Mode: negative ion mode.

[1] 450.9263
S, > 50 % at m/z 281.9925	414.9499 [C12H2ClF6N4O2S- (loss of HCl)].
M, 10–50 % at m/z 183.0176 [C8H2F3N2-]	243.9895 [C9H2ClF3N3-]	246.0159	283.0004	450.9266 [precursor].
W, ≤ 10 % at m/z 132.9575 [CF3O2S-]	170.0097	182.0097	217.9865	218.0097	233.9813	261.9864	297.9874 [C9H2F6N3S-]	345.9545.
Assignment: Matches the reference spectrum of Fipronil sulfone. Formula C12H4Cl2F6N4O2S, ion [M-H]-, structure N#Cc1nn(-c2c(Cl)cc(C(F)(F)F)cc2Cl)c(N)c1S(=O)(=O)C(F)(F)F. Belongs to Azoles.
